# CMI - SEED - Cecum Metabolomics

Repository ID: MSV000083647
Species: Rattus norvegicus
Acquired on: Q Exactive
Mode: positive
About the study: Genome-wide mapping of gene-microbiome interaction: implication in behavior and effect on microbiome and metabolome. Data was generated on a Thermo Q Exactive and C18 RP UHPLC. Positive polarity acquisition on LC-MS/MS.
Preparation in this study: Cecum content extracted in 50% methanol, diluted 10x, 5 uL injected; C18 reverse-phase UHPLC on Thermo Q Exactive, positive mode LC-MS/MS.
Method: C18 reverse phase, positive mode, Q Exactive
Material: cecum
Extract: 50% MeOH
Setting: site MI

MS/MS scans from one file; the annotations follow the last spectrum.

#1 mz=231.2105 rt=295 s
m/z 69.070:4[C5H9+] 81.070:18[C6H9+] 84.960:4 93.070:16[C7H9+] 93.112:4 95.085:36[C7H11+] 105.070:7[C8H9+] 107.086:7[C8H11+] 109.101:33[C8H13+] 119.085:5[C9H11+] 121.101:27[C9H13+] 123.117:9[C9H15+] 133.101:6[C10H13+ loss of C7H14] 135.117:24[C10H15+ loss of C7H12] 137.132:5[C10H17+ loss of C7H10] 147.117:6[C11H15+ loss of C6H12] 149.132:19[C11H17+ loss of C6H10] 161.132:19[C12H17+ loss of C5H10] 169.964:4 175.148:22[C13H19+ loss of C4H8] 185.133:8 192.910:5 214.198:4 231.211:100[C17H27+ precursor].
#2 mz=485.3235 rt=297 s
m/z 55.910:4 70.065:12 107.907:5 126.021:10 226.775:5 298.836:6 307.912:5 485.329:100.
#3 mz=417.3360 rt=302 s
m/z 67.055:14[C5H7+] 81.070:15[C6H9+] 83.050:5[C5H7O+] 93.070:11[C7H9+] 95.085:14[C7H11+] 107.086:35[C8H11+] 109.101:30[C8H13+] 119.086:12[C9H11+] 121.101:9[C9H13+] 133.101:8[C10H13+] 145.101:40[C11H13+] 147.117:15[C11H15+] 149.132:9[C11H17+] 159.117:42[C12H15+] 161.132:13[C12H17+] 171.117:9[C13H15+] 173.132:22[C13H17+] 187.149:9[C14H19+] 199.147:22[C15H19+] 201.164:7[C15H21+] 213.164:13[C16H21+] 215.181:7 253.196:18 255.211:12[C19H27+] 264.955:6 266.808:6 273.222:7 381.319:11 399.325:100[C27H43O2+ loss of H2O] 400.326:21 417.337:35[C27H45O3+ precursor].
#4 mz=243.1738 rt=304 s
m/z 55.921:8 81.070:19[C6H9+] 85.065:49[C5H9O+] 95.086:41[C7H11+] 105.070:20[C8H9+] 105.138:14 107.086:12[C8H11+] 109.101:14[C8H13+] 119.085:18[C9H11+] 121.101:23[C9H13+] 131.086:21[C10H11+] 133.101:26[C10H13+] 135.117:11[C10H15+] 145.103:11 147.117:46[C11H15+ loss of C6H8O] 149.133:14[C11H17+ loss of C6H6O] 157.102:13 159.117:24[C12H15+ loss of C5H8O] 161.133:18[C12H17+ loss of C5H6O] 169.101:77[C13H13+ loss of C4H10O] 173.133:18[C13H17+ loss of C4H6O] 187.149:23[C14H19+ loss of C3H4O] 187.166:11 199.148:14[C15H19+ loss of C2H4O] 225.164:19[C17H21+ loss of H2O] 226.081:23 230.823:11 243.173:100[C17H23O+ precursor].
#5 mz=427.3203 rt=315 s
m/z 55.055:21[C4H7+] 67.055:9[C5H7+] 81.070:28[C6H9+] 83.049:29[C5H7O+] 93.070:24[C7H9+] 95.085:42[C7H11+] 105.070:13[C8H9+] 107.085:39[C8H11+] 109.101:68[C8H13+] 119.085:39[C9H11+] 121.101:33[C9H13+] 123.117:9[C9H15+] 131.085:21[C10H11+] 133.101:36[C10H13+] 135.116:52[C10H15+] 145.101:29[C11H13+] 147.117:24[C11H15+] 149.096:100[C10H13O+] 149.132:26[C11H17+] 157.101:9[C12H13+] 159.117:30[C12H15+] 161.132:19[C12H17+] 163.148:12[C12H19+] 171.116:9[C13H15+] 173.133:40[C13H17+] 175.148:28[C13H19+] 185.132:12[C14H17+] 187.148:12[C14H19+] 189.127:9[C13H17O+] 191.143:9[C13H19O+] 199.148:12[C15H19+] 203.142:19[C14H19O+] 217.159:39[C15H21O+] 307.242:9[C23H31+] 409.309:12[C28H41O2+ loss of H2O] 427.318:38[C28H43O3+ precursor].
#6 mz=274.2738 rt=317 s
m/z 57.070:2[C4H9+] 88.076:10 97.065:21[C6H9O+] 106.086:4 109.057:2 121.101:3[C9H13+] 135.117:3[C10H15+] 140.950:2 256.018:2 256.261:3 274.274:100[C16H36NO2+ precursor].
#7 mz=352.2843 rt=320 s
m/z 81.070:5[C6H9+] 85.065:14[C5H9O+] 95.086:4[C7H11+] 121.101:14[C9H13+] 133.101:10[C10H13+] 135.116:5[C10H15+] 145.101:3 147.117:15[C11H15+] 149.133:17[C11H17+] 151.111:18[C10H15O+] 159.117:16[C12H15+] 161.132:4 163.112:3 163.148:3 171.117:3 173.133:10[C13H17+] 175.149:3 185.132:5[C14H17+] 189.126:3 199.148:11 273.222:3 281.226:39[C21H29+ loss of H9NO3] 299.236:100[C21H31O+ loss of 2 H2O + NH3] 300.240:10 317.247:80[C21H33O2+ loss of H2O + NH3] 318.252:6 352.286:27[C21H38NO3+ precursor].
#8 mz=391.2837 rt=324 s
m/z 81.070:8[C6H9+] 95.086:11[C7H11+] 98.887:6 105.069:7[C8H9+] 105.914:5 109.102:7[C8H13+] 113.095:6 119.149:6 121.101:14[C9H13+] 145.101:59[C11H13+] 147.118:8[C11H15+] 149.132:24[C11H17+] 159.117:12[C12H15+] 161.132:7[C12H17+] 163.148:10[C12H19+] 165.205:6 167.160:7 175.148:11[C13H19+] 187.148:8[C14H19+] 199.148:14[C15H19+] 203.234:6 309.257:100[C23H33+ loss of CH6O4] 319.961:7 337.252:12[C24H33O+ loss of 3 H2O] 355.264:72[C24H35O2+ loss of 2 H2O] 373.276:9.
#9 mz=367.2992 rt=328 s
m/z 73.043:4 81.070:9[C6H9+] 93.070:9[C7H9+] 95.085:19[C7H11+] 105.070:39[C8H9+] 107.085:22[C8H11+] 109.101:9[C8H13+] 119.085:25[C9H11+] 121.101:6[C9H13+] 131.085:11[C10H11+] 133.101:7[C10H13+] 135.116:20[C10H15+] 145.101:20[C11H13+] 147.117:20[C11H15+] 149.132:9[C11H17+] 159.117:97[C12H15+] 161.132:54[C12H17+] 163.149:6[C12H19+] 171.116:8[C13H15+] 173.132:26[C13H17+] 175.148:35[C13H19+] 177.164:9[C13H21+] 189.164:6[C14H21+] 193.159:19[C13H21O+] 201.164:11[C15H21+] 239.180:8[C18H23+] 294.360:5 349.289:18[C26H37+ loss of H2O] 367.299:100[C26H39O+ precursor].
#10 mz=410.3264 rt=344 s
m/z 81.070:23[C6H9+] 93.070:31[C7H9+] 109.101:34[C8H13+] 159.117:28[C12H15+] 189.165:26 215.053:24 236.751:25 236.936:20 243.212:19 287.272:26[C21H35+] 311.137:21 335.148:65 357.279:100[C24H37O2+ loss of 2 H2O + NH3] 360.999:22.
#11 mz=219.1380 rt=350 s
m/z 81.070:6[C6H9+] 93.070:3 95.086:11[C7H11+] 105.070:11[C8H9+] 107.086:4[C8H11+] 109.101:4[C8H13+] 119.085:22[C9H11+] 131.085:16[C10H11+ loss of C4H8O2] 133.101:4[C10H13+ loss of C4H6O2] 135.117:4 145.101:18[C11H13+ loss of C3H6O2] 149.133:4[C11H17+ loss of C3H2O2] 154.974:4 159.117:12[C12H15+ loss of C2H4O2] 161.133:11[C12H17+ loss of C2H2O2] 173.132:100[C13H17+ loss of CH2O2] 174.136:5 175.147:4 201.128:4[C14H17O+ loss of H2O] 201.164:20 212.220:3 219.138:18[C14H19O2+ precursor].
#12 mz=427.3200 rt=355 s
m/z 81.070:28[C6H9+] 93.070:23[C7H9+] 95.086:69[C7H11+] 97.065:7 105.070:34[C8H9+] 107.085:44[C8H11+] 109.101:36[C8H13+] 119.086:79[C9H11+] 121.101:47[C9H13+] 123.117:10 131.086:9[C10H11+] 133.101:23[C10H13+] 135.117:39[C10H15+] 145.102:31[C11H13+] 147.117:26[C11H15+] 149.097:20 149.132:25[C11H17+] 159.117:47[C12H15+] 161.133:58[C12H17+] 163.148:10[C12H19+] 173.132:33[C13H17+] 175.148:23[C13H19+] 177.164:11[C13H21+] 187.148:21[C14H19+] 189.164:47[C14H21+] 191.179:24[C14H23+] 193.159:8 199.149:9[C15H19+] 201.164:77[C15H21+] 203.179:7[C15H23+] 215.180:18[C16H23+] 219.175:100[C15H23O+] 233.190:25 301.253:7 409.303:6 409.350:9.
#13 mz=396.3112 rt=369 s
m/z 52.961:4 81.070:6[C6H9+] 96.044:100[C5H6NO+] 105.035:5 105.141:6 119.086:6[C9H11+] 121.101:6[C9H13+] 123.059:6 135.117:6[C10H15+] 173.132:6[C13H17+] 225.914:6 325.886:6 396.310:79[C23H42NO4+ precursor].
#14 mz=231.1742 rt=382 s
m/z 81.070:16[C6H9+] 84.959:4 88.910:4 93.070:7[C7H9+] 95.086:22[C7H11+] 97.065:23[C6H9O+] 105.070:8[C8H9+] 107.085:22[C8H11+] 109.102:5[C8H13+] 115.855:4 119.085:26[C9H11+] 121.101:6[C9H13+] 131.085:24[C10H11+] 133.101:8[C10H13+ loss of C6H10O] 142.078:4 143.085:21[C11H11+ loss of C5H12O] 145.101:37[C11H13+ loss of C5H10O] 147.117:9[C11H15+ loss of C5H8O] 152.117:4 157.101:39[C12H13+ loss of C4H10O] 159.117:36[C12H15+ loss of C4H8O] 171.116:45[C13H15+ loss of C3H8O] 173.132:48[C13H17+ loss of C3H6O] 185.133:56[C14H17+ loss of C2H6O] 187.148:40[C14H19+ loss of C2H4O] 201.163:6[C15H21+ loss of CH2O] 203.180:5[C15H23+ loss of CO] 213.163:41[C16H21+ loss of H2O] 231.174:100[C16H23O+ precursor].
#15 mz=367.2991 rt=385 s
m/z 95.086:3 105.070:4[C8H9+] 133.102:4 135.118:4[C10H15+] 149.133:3 159.117:100[C12H15+] 161.133:7[C12H17+] 173.133:13[C13H17+] 175.148:6[C13H19+] 241.196:3 367.299:48[C26H39O+ precursor].
#16 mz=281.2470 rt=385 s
m/z 55.055:17[C4H7+] 57.070:11[C4H9+] 67.054:64[C5H7+] 69.070:67[C5H9+] 71.049:7[C4H7O+] 79.054:10[C6H7+] 81.070:87[C6H9+] 82.945:8 83.086:64[C6H11+] 93.070:35[C7H9+] 95.086:100[C7H11+] 97.065:12[C6H9O+] 97.101:62[C7H13+] 100.116:8 104.969:7 105.070:9[C8H9+] 107.085:32[C8H11+] 109.101:57[C8H13+] 111.081:13[C7H11O+] 111.117:12[C8H15+] 121.101:69[C9H13+] 123.117:13[C9H15+] 125.096:12[C8H13O+] 133.101:24[C10H13+] 135.116:63[C10H15+] 137.133:9[C10H17+] 139.112:6[C9H15O+] 147.116:11[C11H15+] 149.132:37[C11H17+] 161.132:13 163.148:10[C12H19+] 175.149:7 245.226:37[C18H29+ loss of 2 H2O] 253.936:6 263.237:39[C18H31O+ loss of H2O] 281.247:52[C18H33O2+ precursor].
#17 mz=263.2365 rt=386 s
m/z 55.055:6[C4H7+] 57.070:9[C4H9+] 67.055:26[C5H7+] 69.070:14[C5H9+] 71.086:6[C5H11+] 79.054:7[C6H7+] 81.070:46[C6H9+] 83.086:9[C6H11+] 91.054:10[C7H7+] 93.070:16[C7H9+] 95.085:50[C7H11+] 97.101:8[C7H13+] 105.070:9[C8H9+] 107.085:14[C8H11+] 109.101:31[C8H13+] 111.081:2[C7H11O+] 119.086:12[C9H11+] 121.101:25[C9H13+] 123.080:2[C8H11O+] 123.117:18[C9H15+] 133.101:18[C10H13+] 135.117:18[C10H15+] 137.132:3[C10H17+] 147.117:11[C11H15+] 149.133:17[C11H17+] 151.148:2[C11H19+] 161.132:12[C12H17+] 163.148:10[C12H19+] 165.164:2 175.148:8[C13H19+ loss of C5H12O] 177.163:2 189.164:7[C14H21+ loss of C4H10O] 219.210:2 245.226:38[C18H29+ loss of H2O] 246.228:5 263.237:100[C18H31O+ precursor].
#18 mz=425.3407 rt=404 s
m/z 81.070:27[C6H9+] 93.070:11[C7H9+] 95.085:41[C7H11+] 97.065:58[C6H9O+] 107.085:35[C8H11+] 109.101:24[C8H13+] 119.085:41[C9H11+] 121.101:42[C9H13+] 131.086:25[C10H11+] 133.101:26[C10H13+] 135.117:14[C10H15+] 145.101:12[C11H13+] 147.117:23[C11H15+] 149.133:29[C11H17+] 157.102:10[C12H13+] 159.117:46[C12H15+] 161.132:36[C12H17+] 163.148:12[C12H19+] 171.117:13[C13H15+] 173.132:30[C13H17+] 175.148:53[C13H19+] 177.164:11[C13H21+] 185.132:8[C14H17+] 187.148:33[C14H19+] 189.164:27[C14H21+] 193.159:13[C13H21O+] 199.148:32[C15H19+] 201.164:30[C15H21+] 203.179:13[C15H23+] 213.164:21[C16H21+] 215.180:9[C16H23+] 217.158:24[C15H21O+] 231.175:12[C16H23O+] 367.297:8 407.330:32[C29H43O+ loss of H2O] 425.342:100[C29H45O2+ precursor].

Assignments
1 (231.2105): Ion formula C17H27+; adduct and structure open.
Chance of each structure for C17H28O [M+H-H2O]+: OC1(C2CCC3CCCCC3C2)C2CCCCC21: 0.11; 8-(cyclohepten-1-yl)spiro[4.5]decan-8-ol, OC1(C2=CCCCCC2)CCC2(CCCC2)CC1: 0.05; di(cycloocten-1-yl)methanol, OC(C1=CCCCCCC1)C1=CCCCCCC1: 0.04; none of these: 0.80
2 (485.3235): No annotation.
3 (417.3360): Ion formula C27H45O3+; adduct and structure open. (p = 1.00)
4 (243.1738): Ion formula C17H23O+; adduct and structure open.
5 (427.3203): Ion formula C28H43O3+; adduct and structure open.
6 (274.2738): Ion formula C16H36NO2+; adduct and structure open. Class: Fatty Acyls.
7 (352.2843): Ion formula C21H38NO3+; adduct and structure open. Class: Steroids and steroid derivatives.
Chance of each structure for C21H34O3 [M+NH4]+: CC(=O)C1CCC2C3CC(O)C4CC(O)CCC4(C)C3CCC12C: 0.43; 5alpha-pregnan-3alpha,11beta-diol-20-one, CC(=O)C1CCC2C3CCC4CC(O)CCC4(C)C3C(O)CC12C: 0.23; 3alpha,12alpha-Dihydroxy-5beta-pregnan-20-one, CC(=O)C1CCC2C3CCC4CC(O)CCC4(C)C3CC(O)C12C: 0.05; 3beta,14beta-dihydroxy-5beta-pregnane-20-one, CC(=O)C1CCC2(O)C3CCC4CC(O)CCC4(C)C3CCC12C: 0.03; CC(=O)C1CCC2C3C(O)CC4CC(O)CCC4(C)C3CCC12C: 0.03; none of these: 0.23
8 (391.2837): Level 3: C24H38O4 | [M+H]+ | 12-Ketolithocholic acid or isomer | CC(CCC(=O)O)C1CCC2C3CCC4CC(O)CCC4(C)C3CC(=O)C12C
9 (367.2992): Ion formula C26H39O+; adduct and structure open.
10 (410.3264): Ion formula C24H44NO4+; adduct and structure open. Class: Steroids and steroid derivatives. (p = 0.92).
Chance of each structure for C24H40O4 [M+NH4]+: Hyodeoxycholic acid, CC(CCC(=O)O)C1CCC2C3CC(O)C4CC(O)CCC4(C)C3CCC12C: 0.09; Isodeoxycholic acid, CC(CCC(=O)O)C1CCC2C3C(O)CC4CCCCC4(C)C3CC(O)C12C: 0.04; Deoxycholic acid, CC(CCC(=O)O)C1CCC2C3CCC4CC(O)CCC4(C)C3CC(O)C12C: 0.03; none of these: 0.84
11 (219.1380): Ion formula C14H19O2+; adduct and structure open.
12 (427.3200): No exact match. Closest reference: Asiatic Acid, CC1CCC2(C(=O)O)CCC3(C)C(=CCC4C5(C)CC(O)C(O)C(C)(CO)C5CCC43C)C2C1C ([M+H-H2O]+ 471.3469), shifted by -44.0262 (-C2H4O). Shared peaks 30, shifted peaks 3. That gives C28H43O3+. Treat the relationship as a lead only.
13 (396.3112): Ion formula C23H42NO4+; adduct and structure open.
14 (231.1742): Ion formula C16H23O+; adduct and structure open.
15 (367.2991): Best ion formula, uncertain: C26H39O+. (p = 0.67)
16 (281.2470): Ion formula C18H33O2+; adduct and structure open.
17 (263.2365): Ion formula C18H31O+; adduct and structure open. Class: Fatty Acyls. (p = 1.00)
18 (425.3407): Ion formula C29H45O2+; adduct and structure open.
